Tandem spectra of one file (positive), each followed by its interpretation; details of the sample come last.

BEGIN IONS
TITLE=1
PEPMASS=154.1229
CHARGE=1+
58.0657 100 C3H8N+
81.0701 85 C6H9+
97.0647 79 C6H9O+
95.0857 61 C7H11+
109.1014 47 C8H13+
72.0811 43 C4H10N+
57.0703 39 C4H9+
99.0442 39
100.0758 28 C5H10NO+
69.0703 21 C5H9+
83.0858 20 C6H11+
137.0964 17 C9H13O+
97.1018 14 C7H13+
55.0548 14 C4H7+
100.1125 13 C6H14N+
57.0340 13 C3H5O+
99.0807 12 C6H11O+
86.0964 12 C5H12N+
96.0892 11
74.0761 11
67.0546 10 C5H7+
96.0234 9
END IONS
The ion is C9H16NO+. Retention 202 s.

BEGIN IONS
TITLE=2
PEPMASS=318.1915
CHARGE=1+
113.0599 100 C6H9O2+
97.0650 99 C6H9O+
127.0757 53 C7H11O2+
99.0805 51 C6H11O+
99.0442 36 C5H7O2+
123.0806 31 C8H11O+
101.0599 24 C5H9O2+
95.0858 17 C7H11+
115.0756 13 C6H11O2+
109.0651 12 C7H9O+
125.0601 12 C7H9O2+
59.0496 12 C3H7O+
125.0968 11 C8H13O+
139.0757 10 C8H11O2+
70.0654 10
120.0811 10
107.0853 9 C8H11+
109.1016 9 C8H13+
98.0681 9
100.0472 8
111.0442 7 C6H7O2+
139.1120 7 C9H15O+
57.0340 7 C3H5O+
141.0910 7 C8H13O2+
55.0548 7 C4H7+
121.1014 6 C9H13+
81.0699 6 C6H9+
137.0966 6 C9H13O+
93.0704 6 C7H9+
79.0543 5 C6H7+
111.0803 5 C7H11O+
165.1035 5
193.9881 5
121.0753 5
165.0907 5 C10H13O2+
153.0914 5 C9H13O2+
END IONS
C15H28NO6+; most likely C15H24O6 as [M+NH4]+. No structure assigned. Retention 202 s.

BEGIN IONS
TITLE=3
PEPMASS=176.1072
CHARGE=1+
136.1125 100
91.0543 24 C7H7+
119.0857 16 C9H11+
137.0966 12 C9H13O+
105.0699 11 C8H9+
136.0761 7 C8H10NO+
161.0955 7
150.1278 7
150.0909 6 C9H12NO+
121.1005 5 C9H13+
105.0336 5 C7H5O+
122.0607 5 C7H8NO+
134.0964 4 C9H12N+
151.1230 4
149.1388 4
162.0916 4 C10H12NO+
162.9244 4
88.0212 4
END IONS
The ion is C11H14NO+. Retention 204 s.

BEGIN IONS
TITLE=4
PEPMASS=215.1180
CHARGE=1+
123.0807 100 C8H11O+
215.1182 60 precursor
85.0762 53 C4H9N2+
131.0495 40 C9H7O+
97.0650 30 C6H9O+
137.0714 24 C7H9N2O+
99.0443 11
95.0857 9 C7H11+
197.0814 8
57.0339 7 C3H5O+
121.1012 6 C9H13+
105.0700 5 C8H9+
59.0496 4 C3H7O+
69.0703 4 C5H9+
91.0543 4 C7H7+
END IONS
The ion is C13H15N2O+. Retention 208 s.

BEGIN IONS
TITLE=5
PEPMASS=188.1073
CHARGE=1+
188.1068 100 precursor
91.0543 31 C7H7+
111.0807 16 C7H11O+
125.0964 15
110.0603 11 C6H8NO+
153.0909 9
160.1115 7 C11H14N+
109.0644 5 C7H9O+
105.0697 5 C8H9+
96.0442 4 C5H6NO+
109.1009 3
170.0590 3
170.0965 3 C12H12N+
123.0803 3 C8H11O+
110.0670 3
97.0521 3
143.0859 3 C11H11+
153.1264 2
81.0698 2 C6H9+
125.0883 2
124.0834 2
118.0650 2 C8H8N+
83.0857 2 C6H11+
91.8595 2
END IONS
The ion is C12H14NO+. Retention 208 s.

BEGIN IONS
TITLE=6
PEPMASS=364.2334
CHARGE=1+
97.0650 100 C6H9O+
113.0599 46 C6H9O2+
123.0803 39 C8H11O+
115.0756 36 C6H11O2+
99.0439 29 C5H7O2+
101.0598 26 C5H9O2+
111.0808 20 C7H11O+
69.0703 19 C5H9+
95.0857 18 C7H11+
55.0548 18 C4H7+
57.0340 17 C3H5O+
59.0496 14 C3H7O+
70.0655 12
86.0966 12
67.0548 11 C5H7+
137.0966 11 C9H13O+
120.0812 10
169.0857 10 C9H13O3+
177.1263 9
85.0287 9 C4H5O2+
292.1610 9
79.0544 8 C6H7+
219.2495 7
58.9992 6
63.9337 6
58.9447 5
END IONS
C17H34NO7+; most likely C17H30O7 as [M+NH4]+. No structure assigned. Retention 209 s.

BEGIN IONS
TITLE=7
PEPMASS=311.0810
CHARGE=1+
156.0116 100 C6H6NO2S+
156.0770 99 C6H10N3O2+
311.0816 56 precursor
108.0446 37 C6H6NO+
101.0600 35
245.1032 31 C12H13N4O2+
218.0239 23 C6H8N3O4S+
123.0805 14
92.0495 10 C6H6N+
70.0654 10
97.0648 9
86.0966 8
123.0425 7
123.1171 6
152.0706 6
113.0599 5
99.0440 5
157.0811 5
107.0856 5
95.0857 5
155.0691 5
293.1649 4
68.0500 4
237.1671 4
175.1115 4
74.0971 4
END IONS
[M+H]+ of C12H14N4O4S. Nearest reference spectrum Sulfadimethoxine, c1(OC)cc(NS(=O)(=O)c2ccc(N)cc2)nc(OC)n1; the fit is partial, so an isomer is as likely. Ambiguous: Sulfadoxine (COc1ncnc(NS(=O)(=O)c2ccc(N)cc2)c1OC) fits too. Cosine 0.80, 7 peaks. Retention 210 s.

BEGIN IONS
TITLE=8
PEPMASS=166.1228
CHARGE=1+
109.0650 100 C7H9O+
123.0806 47 C8H11O+
81.0700 42 C6H9+
84.9601 41
111.0443 39
98.0601 31 C5H8NO+
127.0756 20
112.0759 18 C6H10NO+
145.0099 17
109.1014 15 C8H13+
69.0338 10 C4H5O+
146.0295 9
72.0810 9 C4H10N+
111.0807 8 C7H11O+
128.0196 8
69.0702 8 C5H9+
85.9633 8
151.0758 7
89.0596 7
99.0809 6 C6H11O+
79.0544 6 C6H7+
95.0853 6 C7H11+
126.0917 6 C7H12NO+
70.0656 5 C4H8N+
86.9560 5
63.0328 5
55.0548 5 C4H7+
END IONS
The ion is C10H16NO+. Retention 211 s.

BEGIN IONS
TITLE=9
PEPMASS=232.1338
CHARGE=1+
82.0289 100 C4H4NO+
190.0866 77 C11H12NO2+
97.0650 31 C6H9O+
155.1067 28 C9H15O2+
137.0966 18 C9H13O+
109.1014 12 C8H13+
232.1337 12 precursor
99.0442 12 C5H7O2+
123.0804 10 C8H11O+
95.0856 7 C7H11+
104.0345 6
131.0494 6 C9H7O+
188.1085 5
113.0601 5 C6H9O2+
101.0601 5 C5H9O2+
69.0703 5 C5H9+
115.0754 4 C6H11O2+
214.1234 4 C14H16NO+
191.0902 4
END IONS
The ion is C14H18NO2+. Retention 211 s.

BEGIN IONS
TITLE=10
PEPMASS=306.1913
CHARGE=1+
113.0599 100 C6H9O2+
97.0649 34 C6H9O+
101.0600 17 C5H9O2+
69.0703 13 C5H9+
59.0497 11 C3H7O+
165.1024 10
111.0807 10 C7H11O+
67.0546 9 C5H7+
70.0656 9
71.0496 9 C4H7O+
79.0545 8 C6H7+
99.0437 7 C5H7O2+
95.0493 7 C6H7O+
57.0339 7 C3H5O+
295.0547 4
END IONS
C14H28NO6+; most likely C14H24O6 as [M+NH4]+. No structure assigned. Retention 214 s.

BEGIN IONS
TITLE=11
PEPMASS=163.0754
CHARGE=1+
105.0336 100 C7H5O+
163.0754 33 precursor
116.0707 7
134.0963 5
120.0811 5
END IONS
The ion is C10H11O2+. Retention 214 s.
Ranked candidates for C10H10O2 [M+H]+: 48% Benzoylacetone, CC(=O)CC(=O)c1ccccc1; 10% Allyl benzoate, C=CCOC(=O)c1ccccc1; 42% other

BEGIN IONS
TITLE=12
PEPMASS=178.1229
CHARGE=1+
178.1228 100 precursor
161.0961 9 C11H13O+
119.0858 7 C9H11+
136.0759 6 C8H10NO+
133.1011 5 C10H13+
122.0603 5 C7H8NO+
121.1014 4 C9H13+
117.0705 4 C9H9+
137.0966 4 C9H13O+
122.0966 4 C8H12N+
136.1121 3 C9H14N+
150.0912 3 C9H12NO+
135.1176 2 C10H15+
105.0340 2 C7H5O+
95.0858 2 C7H11+
149.0961 2 C10H13O+
110.0602 2 C6H8NO+
101.0951 2
END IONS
The ion is C11H16NO+. Retention 215 s.

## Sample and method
Organism: Homo sapiens
Instrument: Q Exactive
Study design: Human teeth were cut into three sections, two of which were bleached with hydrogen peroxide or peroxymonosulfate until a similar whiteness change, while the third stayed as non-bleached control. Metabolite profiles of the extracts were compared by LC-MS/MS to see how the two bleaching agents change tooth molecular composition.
Material: tooth crown (enamel and dentin)
Method: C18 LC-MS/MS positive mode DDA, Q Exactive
Treatment: hydrogen peroxide bleaching
Title: phase 3 300 human teeth samples
Keywords: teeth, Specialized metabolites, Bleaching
